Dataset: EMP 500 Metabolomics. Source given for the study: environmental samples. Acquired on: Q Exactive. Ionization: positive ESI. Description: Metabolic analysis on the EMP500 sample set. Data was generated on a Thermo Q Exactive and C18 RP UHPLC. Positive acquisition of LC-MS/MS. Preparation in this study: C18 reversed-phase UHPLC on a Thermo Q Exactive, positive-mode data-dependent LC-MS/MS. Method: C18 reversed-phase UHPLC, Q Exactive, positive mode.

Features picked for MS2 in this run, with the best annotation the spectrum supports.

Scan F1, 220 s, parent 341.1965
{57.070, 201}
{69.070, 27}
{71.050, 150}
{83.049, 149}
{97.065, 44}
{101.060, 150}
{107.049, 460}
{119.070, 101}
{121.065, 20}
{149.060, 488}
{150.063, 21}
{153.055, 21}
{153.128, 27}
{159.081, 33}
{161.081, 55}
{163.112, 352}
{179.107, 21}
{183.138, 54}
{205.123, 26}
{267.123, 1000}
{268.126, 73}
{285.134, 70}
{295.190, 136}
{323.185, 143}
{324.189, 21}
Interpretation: Ion formula C18H29O6+; adduct and structure open. Class: Benzene and substituted derivatives. Estimated probability 1.00.
Fragment ions: 323.185 C18H27O5+ loss of H2O; 295.190 C17H27O4+ loss of CH2O2; 285.134 C14H21O6+ loss of C4H8; 267.123 C14H19O5+ loss of C4H10O; 183.138 C11H19O2+; 163.112 C11H15O+; 161.081 C7H13O4+; 149.060 C9H9O2+; 119.070 C5H11O3+; 107.049 C7H7O+; 101.060 C5H9O2+; 97.065 C6H9O+; 83.049 C5H7O+; 71.050 C4H7O+; 57.070 C4H9+

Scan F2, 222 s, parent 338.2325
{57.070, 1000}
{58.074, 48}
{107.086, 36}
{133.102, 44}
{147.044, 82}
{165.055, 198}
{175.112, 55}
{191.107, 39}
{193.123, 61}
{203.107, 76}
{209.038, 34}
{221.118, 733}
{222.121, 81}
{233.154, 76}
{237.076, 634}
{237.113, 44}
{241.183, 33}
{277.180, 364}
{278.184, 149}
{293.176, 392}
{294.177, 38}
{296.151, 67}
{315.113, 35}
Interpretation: Ion formula C19H32NO4+; adduct and structure open. Estimated probability 0.99.
Fragment ions: 293.176 C17H25O4+ loss of C2H7N; 277.180 C17H25O3+ loss of C2H7NO; 237.113 C13H17O4+; 233.154 C15H21O2+; 221.118 C13H17O3+; 193.123 C12H17O2+; 175.112 C12H15O+; 165.055 C9H9O3+; 147.044 C9H7O2+; 133.102 C10H13+; 57.070 C4H9+

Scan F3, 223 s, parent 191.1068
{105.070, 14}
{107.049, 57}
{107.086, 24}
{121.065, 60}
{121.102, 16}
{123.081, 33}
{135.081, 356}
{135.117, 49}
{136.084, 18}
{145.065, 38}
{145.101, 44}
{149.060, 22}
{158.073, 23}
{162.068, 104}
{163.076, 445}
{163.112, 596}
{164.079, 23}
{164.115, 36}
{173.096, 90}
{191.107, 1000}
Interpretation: Ion formula C12H15O2+; adduct and structure open. Estimated probability 1.00.
Fragment ions: 191.107 C12H15O2+ precursor; 173.096 C12H13O+ loss of H2O; 163.112 C11H15O+ loss of CO; 163.076 C10H11O2+ loss of C2H4; 162.068 C10H10O2+•; 145.101 C11H13+ loss of CH2O2; 145.065 C10H9O+ loss of C2H6O; 135.117 C10H15+ loss of C2O2; 135.081 C9H11O+ loss of C3H4O; 123.081 C8H11O+ loss of C4H4O; 121.065 C8H9O+ loss of C4H6O; 107.086 C8H11+ loss of C4H4O2; 107.049 C7H7O+ loss of C5H8O

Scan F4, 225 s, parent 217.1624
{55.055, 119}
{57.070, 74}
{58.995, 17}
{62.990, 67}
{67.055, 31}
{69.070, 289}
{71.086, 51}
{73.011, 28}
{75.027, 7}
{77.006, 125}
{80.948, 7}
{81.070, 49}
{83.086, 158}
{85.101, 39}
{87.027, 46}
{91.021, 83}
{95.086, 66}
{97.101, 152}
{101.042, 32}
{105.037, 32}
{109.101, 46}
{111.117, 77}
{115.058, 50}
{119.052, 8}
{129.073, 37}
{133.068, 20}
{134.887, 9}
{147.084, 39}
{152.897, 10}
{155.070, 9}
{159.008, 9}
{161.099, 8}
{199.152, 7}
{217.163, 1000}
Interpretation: C12H25OS+; most likely C12H24OS as [M+H]+. No structure assigned. Estimated probability 0.94.
Ranked candidates for C12H24OS [M+H]+: CCCCCCCCCCCC=S=O (in silico) (0.10); other (0.90)
Fragment ions: 217.163 C12H25OS+ precursor; 147.084 C7H15OS+ loss of C5H10; 133.068 C6H13OS+ loss of C6H12; 129.073 C7H13S+ loss of C5H12O; 115.058 C6H11S+; 111.117 C8H15+; 109.101 C8H13+; 105.037 C4H9OS+; 101.042 C5H9S+; 97.101 C7H13+; 95.086 C7H11+; 91.021 C3H7OS+; 87.027 C4H7S+; 85.101 C6H13+; 83.086 C6H11+; 81.070 C6H9+; 77.006 C2H5OS+; 73.011 C3H5S+; 71.086 C5H11+; 69.070 C5H9+; 67.055 C5H7+; 62.990 CH3OS+; 58.995 C2H3S+; 57.070 C4H9+; 55.055 C4H7+

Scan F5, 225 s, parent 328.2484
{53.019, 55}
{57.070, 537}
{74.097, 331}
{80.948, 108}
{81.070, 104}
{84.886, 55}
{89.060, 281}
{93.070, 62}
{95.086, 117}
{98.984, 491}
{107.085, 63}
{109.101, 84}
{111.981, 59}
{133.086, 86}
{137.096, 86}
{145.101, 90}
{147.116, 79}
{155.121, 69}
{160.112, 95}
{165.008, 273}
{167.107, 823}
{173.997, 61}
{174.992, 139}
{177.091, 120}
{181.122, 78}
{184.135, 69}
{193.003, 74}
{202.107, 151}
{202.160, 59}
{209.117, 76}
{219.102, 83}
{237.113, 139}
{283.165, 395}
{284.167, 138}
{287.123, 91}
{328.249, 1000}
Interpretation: Ion formula C18H34NO4+; adduct and structure open. Estimated probability 0.99.
Fragment ions: 328.249 C18H34NO4+ precursor; 202.107 C9H16NO4+; 181.122 C11H17O2+; 177.091 C11H13O2+; 167.107 C10H15O2+; 160.112 C11H14N+; 147.116 C11H15+; 145.101 C11H13+; 137.096 C9H13O+; 109.101 C8H13+; 107.085 C8H11+; 95.086 C7H11+; 93.070 C7H9+; 81.070 C6H9+; 57.070 C4H9+

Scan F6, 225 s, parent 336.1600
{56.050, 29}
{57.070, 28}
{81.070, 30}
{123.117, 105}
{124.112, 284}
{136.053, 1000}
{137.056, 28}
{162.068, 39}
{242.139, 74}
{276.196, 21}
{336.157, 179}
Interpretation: The ion is best explained as C21H22NO3+.
Fragment ions: 336.157 C21H22NO3+ precursor; 136.053 C8H8O2+•; 124.112 C8H14N+; 123.117 C9H15+

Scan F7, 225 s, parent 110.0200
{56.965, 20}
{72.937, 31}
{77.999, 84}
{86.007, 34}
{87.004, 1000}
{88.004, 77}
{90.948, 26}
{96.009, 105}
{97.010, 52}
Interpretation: No annotation.

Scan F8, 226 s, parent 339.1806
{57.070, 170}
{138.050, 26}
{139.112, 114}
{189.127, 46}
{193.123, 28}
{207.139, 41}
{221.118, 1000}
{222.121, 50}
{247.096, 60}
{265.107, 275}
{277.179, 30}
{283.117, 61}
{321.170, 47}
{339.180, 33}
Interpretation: Level 4: C18H26O6 | [M+H]+.
Fragment ions: 339.180 C18H27O6+ precursor; 321.170 C18H25O5+ loss of H2O; 283.117 C14H19O6+ loss of C4H8; 265.107 C14H17O5+ loss of C4H10O; 221.118 C13H17O3+; 207.139 C13H19O2+; 189.127 C13H17O+; 139.112 C9H15O+; 57.070 C4H9+

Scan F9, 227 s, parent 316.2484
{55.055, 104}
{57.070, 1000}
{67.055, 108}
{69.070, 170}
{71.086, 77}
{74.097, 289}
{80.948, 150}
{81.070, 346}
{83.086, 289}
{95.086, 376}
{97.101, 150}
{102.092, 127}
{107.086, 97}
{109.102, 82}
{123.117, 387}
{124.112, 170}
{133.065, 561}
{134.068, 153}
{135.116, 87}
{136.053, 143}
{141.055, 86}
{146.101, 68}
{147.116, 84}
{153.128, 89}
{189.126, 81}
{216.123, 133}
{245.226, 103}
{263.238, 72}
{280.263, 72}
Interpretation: Ion formula C17H34NO4+; adduct and structure open. Estimated probability 0.99.
Fragment ions: 216.123 C10H18NO4+; 153.128 C10H17O+; 147.116 C11H15+; 141.055 C7H9O3+; 136.053 C8H8O2+•; 135.116 C10H15+; 133.065 C9H9O+; 123.117 C9H15+; 109.102 C8H13+; 107.086 C8H11+; 97.101 C7H13+; 95.086 C7H11+; 83.086 C6H11+; 81.070 C6H9+; 71.086 C5H11+; 69.070 C5H9+; 67.055 C5H7+; 57.070 C4H9+; 55.055 C4H7+

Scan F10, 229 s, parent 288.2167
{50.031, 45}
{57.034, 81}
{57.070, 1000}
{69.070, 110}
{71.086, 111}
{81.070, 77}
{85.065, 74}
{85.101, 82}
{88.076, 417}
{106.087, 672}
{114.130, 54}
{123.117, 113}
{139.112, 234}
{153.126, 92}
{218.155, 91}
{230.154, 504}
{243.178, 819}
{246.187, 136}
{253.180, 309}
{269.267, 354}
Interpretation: Ion formula C15H30NO4+; adduct and structure open. Estimated probability 0.99.
Fragment ions: 253.180 C15H25O3+ loss of H2O + NH3; 218.155 C14H20NO+ loss of CH10O3; 139.112 C9H15O+; 123.117 C9H15+; 85.101 C6H13+; 85.065 C5H9O+; 81.070 C6H9+; 71.086 C5H11+; 69.070 C5H9+; 57.070 C4H9+; 57.034 C3H5O+

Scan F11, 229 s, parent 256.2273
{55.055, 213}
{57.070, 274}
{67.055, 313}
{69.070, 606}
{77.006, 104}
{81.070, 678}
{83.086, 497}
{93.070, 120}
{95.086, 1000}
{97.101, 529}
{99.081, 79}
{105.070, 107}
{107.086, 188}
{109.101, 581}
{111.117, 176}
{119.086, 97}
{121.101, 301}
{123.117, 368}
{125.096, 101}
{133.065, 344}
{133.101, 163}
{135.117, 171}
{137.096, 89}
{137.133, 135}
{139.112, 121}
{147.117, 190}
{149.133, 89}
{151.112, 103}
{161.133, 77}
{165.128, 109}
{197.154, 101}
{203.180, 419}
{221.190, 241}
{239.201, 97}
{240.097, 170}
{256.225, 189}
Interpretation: Ion formula C15H30NO2+; adduct and structure open. Estimated probability 1.00.
Fragment ions: 256.225 C15H30NO2+ precursor; 239.201 C15H27O2+ loss of NH3; 221.190 C15H25O+ loss of H2O + NH3; 203.180 C15H23+ loss of 2 H2O + NH3; 197.154 C12H21O2+ loss of C3H9N; 161.133 C12H17+ loss of C3H13NO2; 139.112 C9H15O+; 137.133 C10H17+; 137.096 C9H13O+; 135.117 C10H15+; 133.101 C10H13+; 125.096 C8H13O+; 123.117 C9H15+; 121.101 C9H13+; 119.086 C9H11+; 111.117 C8H15+; 109.101 C8H13+; 107.086 C8H11+; 105.070 C8H9+; 99.081 C6H11O+; 97.101 C7H13+; 95.086 C7H11+; 93.070 C7H9+; 83.086 C6H11+; 81.070 C6H9+; 69.070 C5H9+; 67.055 C5H7+; 57.070 C4H9+; 55.055 C4H7+

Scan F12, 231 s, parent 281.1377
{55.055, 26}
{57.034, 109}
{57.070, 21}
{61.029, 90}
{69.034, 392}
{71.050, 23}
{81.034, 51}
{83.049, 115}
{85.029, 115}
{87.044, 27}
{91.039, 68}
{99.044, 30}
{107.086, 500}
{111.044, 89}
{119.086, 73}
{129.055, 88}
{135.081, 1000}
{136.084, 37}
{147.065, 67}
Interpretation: Ion formula C15H21O5+; adduct and structure open. Estimated probability 1.00.
Ranked candidates for C15H22O6 [M+H-H2O]+: Cc1ccc(C2OC(CO)C(O)C(C(O)CO)O2)cc1C (0.27); Cc1ccc(C2OCC(O)C(C(O)C(O)CO)O2)cc1C (0.09); Cc1ccc(C2OCC(O)C(C(O)C(O)CO)O2)c(C)c1 (0.07); other (0.57)
Fragment ions: 147.065 C6H11O4+; 135.081 C9H11O+; 129.055 C6H9O3+; 119.086 C9H11+; 111.044 C6H7O2+; 107.086 C8H11+; 91.039 C3H7O3+; 85.029 C4H5O2+; 83.049 C5H7O+; 81.034 C5H5O+; 69.034 C4H5O+; 61.029 C2H5O2+; 57.034 C3H5O+

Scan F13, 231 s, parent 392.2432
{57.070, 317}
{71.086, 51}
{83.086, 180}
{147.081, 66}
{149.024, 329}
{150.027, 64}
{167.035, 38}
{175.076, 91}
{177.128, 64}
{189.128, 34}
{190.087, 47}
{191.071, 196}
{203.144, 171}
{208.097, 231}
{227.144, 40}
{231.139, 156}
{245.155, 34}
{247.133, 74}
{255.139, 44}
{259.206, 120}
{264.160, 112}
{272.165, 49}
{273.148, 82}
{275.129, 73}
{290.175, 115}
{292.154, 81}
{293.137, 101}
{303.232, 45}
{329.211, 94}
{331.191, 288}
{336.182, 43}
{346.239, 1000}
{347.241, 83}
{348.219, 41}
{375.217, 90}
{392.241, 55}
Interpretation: Ion formula C22H34NO5+; adduct and structure open. Estimated probability 1.00.
Fragment ions: 392.241 C22H34NO5+ precursor; 375.217 C22H31O5+ loss of NH3; 348.219 C20H30NO4+ loss of C2H4O; 346.239 C21H32NO3+ loss of CH2O2; 336.182 C18H26NO5+ loss of C4H8; 331.191 C20H27O4+ loss of C2H7NO; 329.211 C21H29O3+ loss of CH5NO2; 303.232 C20H31O2+ loss of C2H3NO3; 293.137 C16H21O5+ loss of C6H13N; 292.154 C16H22NO4+; 290.175 C17H24NO3+; 275.129 C16H19O4+; 273.148 C17H21O3+; 272.165 C17H22NO2+; 264.160 C15H22NO3+; 259.206 C18H27O+; 247.133 C15H19O3+; 231.139 C15H19O2+; 227.144 C16H19O+; 208.097 C11H14NO3+; 203.144 C14H19O+; 191.071 C11H11O3+; 190.087 C11H12NO2+; 177.128 C12H17O+; 175.076 C11H11O2+; 149.024 C8H5O3+; 147.081 C10H11O+; 83.086 C6H11+; 71.086 C5H11+; 57.070 C4H9+

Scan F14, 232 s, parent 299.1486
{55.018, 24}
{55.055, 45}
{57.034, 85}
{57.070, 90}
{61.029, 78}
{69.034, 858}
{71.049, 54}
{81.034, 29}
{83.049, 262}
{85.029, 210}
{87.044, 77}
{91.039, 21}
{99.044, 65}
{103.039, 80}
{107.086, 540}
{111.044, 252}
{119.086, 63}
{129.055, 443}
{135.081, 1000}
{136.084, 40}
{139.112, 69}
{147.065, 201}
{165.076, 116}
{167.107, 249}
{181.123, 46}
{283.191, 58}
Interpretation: C15H23O6+; most likely C15H22O6 as [M+H]+. No structure assigned. Estimated probability 0.98.
Ranked candidates for C15H22O6 [M+H]+: Cc1ccc(C2OCC(O)C(C(O)C(O)CO)O2)cc1C (0.14); Cc1ccc(C2OC(CO)C(O)C(C(O)CO)O2)cc1C (0.11); Cc1ccc(C2OCC(O)C(C(O)C(O)CO)O2)c(C)c1 (0.05); other (0.70)
Fragment ions: 181.123 C11H17O2+; 167.107 C10H15O2+; 165.076 C6H13O5+; 147.065 C6H11O4+; 139.112 C9H15O+; 135.081 C9H11O+; 129.055 C6H9O3+; 119.086 C9H11+; 111.044 C6H7O2+; 107.086 C8H11+; 103.039 C4H7O3+; 99.044 C5H7O2+; 87.044 C4H7O2+; 85.029 C4H5O2+; 83.049 C5H7O+; 71.049 C4H7O+; 69.034 C4H5O+; 61.029 C2H5O2+; 57.070 C4H9+; 57.034 C3H5O+; 55.055 C4H7+

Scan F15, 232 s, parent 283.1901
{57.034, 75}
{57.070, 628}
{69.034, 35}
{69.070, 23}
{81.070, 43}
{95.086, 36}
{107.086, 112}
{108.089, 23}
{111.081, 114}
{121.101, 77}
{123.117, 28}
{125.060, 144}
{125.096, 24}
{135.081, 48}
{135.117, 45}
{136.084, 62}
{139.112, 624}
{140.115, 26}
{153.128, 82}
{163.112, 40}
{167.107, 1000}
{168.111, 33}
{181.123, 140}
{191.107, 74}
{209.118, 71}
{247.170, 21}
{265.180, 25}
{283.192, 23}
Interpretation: C16H27O4+; most likely C16H26O4 as [M+H]+. No structure assigned. Estimated probability 0.85.
Fragment ions: 283.192 C16H27O4+ precursor; 209.118 C12H17O3+ loss of C4H10O; 181.123 C11H17O2+; 167.107 C10H15O2+; 153.128 C10H17O+; 139.112 C9H15O+; 135.117 C10H15+; 135.081 C9H11O+; 125.060 C7H9O2+; 121.101 C9H13+; 111.081 C7H11O+; 107.086 C8H11+; 81.070 C6H9+; 57.070 C4H9+; 57.034 C3H5O+

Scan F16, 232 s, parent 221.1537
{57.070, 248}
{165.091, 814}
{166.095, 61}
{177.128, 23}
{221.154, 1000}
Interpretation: C14H21O2+; most likely C14H20O2 as [M+H]+. No structure assigned. Estimated probability 0.93.
Ranked candidates for C14H20O2 [M+H]+: 2,6-Di-tert-butyl-1,4-benzoquinone, CC(C)(C)C1=CC(=O)C=C(C(C)(C)C)C1=O (0.16); 1-(3-tert-butyl-4-hydroxy-5-methylphenyl)propan-2-one, CC(=O)Cc1cc(C)c(O)c(C(C)(C)C)c1 (0.07); CC(C)(C)C1=CC(=O)C(C(C)(C)C)=CC1=O (0.04); 2,2,5,7,8-Pentamethyl-6-chromanol, Cc1c(C)c2c(c(C)c1O)CCC(C)(C)O2 (0.04); other (0.69)
Fragment ions: 221.154 C14H21O2+ precursor; 165.091 C10H13O2+ loss of C4H8; 57.070 C4H9+

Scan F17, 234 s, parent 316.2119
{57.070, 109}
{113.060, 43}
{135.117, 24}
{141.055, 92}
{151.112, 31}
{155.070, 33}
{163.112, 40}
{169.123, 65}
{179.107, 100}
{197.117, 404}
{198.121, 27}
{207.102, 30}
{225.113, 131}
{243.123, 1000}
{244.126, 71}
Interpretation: C16H30NO5+; most likely C16H26O5 as [M+NH4]+. No structure assigned. Estimated probability 0.97.
Fragment ions: 243.123 C12H19O5+ loss of C4H11N; 197.117 C11H17O3+; 169.123 C10H17O2+; 141.055 C7H9O3+; 113.060 C6H9O2+; 57.070 C4H9+

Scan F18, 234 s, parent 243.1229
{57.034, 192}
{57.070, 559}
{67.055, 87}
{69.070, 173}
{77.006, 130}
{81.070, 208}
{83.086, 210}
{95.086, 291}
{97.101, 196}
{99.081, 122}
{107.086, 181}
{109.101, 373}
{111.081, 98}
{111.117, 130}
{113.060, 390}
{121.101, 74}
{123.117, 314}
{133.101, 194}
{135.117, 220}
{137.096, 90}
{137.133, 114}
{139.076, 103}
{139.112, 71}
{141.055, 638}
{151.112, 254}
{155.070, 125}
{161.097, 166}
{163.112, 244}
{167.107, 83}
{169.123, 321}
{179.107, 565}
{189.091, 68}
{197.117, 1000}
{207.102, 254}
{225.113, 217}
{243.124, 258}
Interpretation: Ion formula C12H19O5+; adduct and structure open. Estimated probability 1.00. Possibly an in-source product of F17.
Fragment ions: 243.124 C12H19O5+ precursor; 225.113 C12H17O4+ loss of H2O; 207.102 C12H15O3+ loss of 2 H2O; 197.117 C11H17O3+ loss of CH2O2; 189.091 C12H13O2+ loss of 3 H2O; 179.107 C11H15O2+ loss of CH2O2 + H2O; 169.123 C10H17O2+ loss of C2H2O3; 167.107 C10H15O2+ loss of C2H4O3; 163.112 C11H15O+ loss of CH4O4; 161.097 C11H13O+ loss of CH6O4; 155.070 C8H11O3+ loss of C4H8O2; 151.112 C10H15O+ loss of C2H4O4; 141.055 C7H9O3+; 139.112 C9H15O+; 139.076 C8H11O2+; 137.133 C10H17+; 137.096 C9H13O+; 135.117 C10H15+; 133.101 C10H13+; 123.117 C9H15+; 121.101 C9H13+; 113.060 C6H9O2+; 111.117 C8H15+; 111.081 C7H11O+; 109.101 C8H13+; 107.086 C8H11+; 99.081 C6H11O+; 97.101 C7H13+; 95.086 C7H11+; 83.086 C6H11+; 81.070 C6H9+; 69.070 C5H9+; 67.055 C5H7+; 57.070 C4H9+; 57.034 C3H5O+
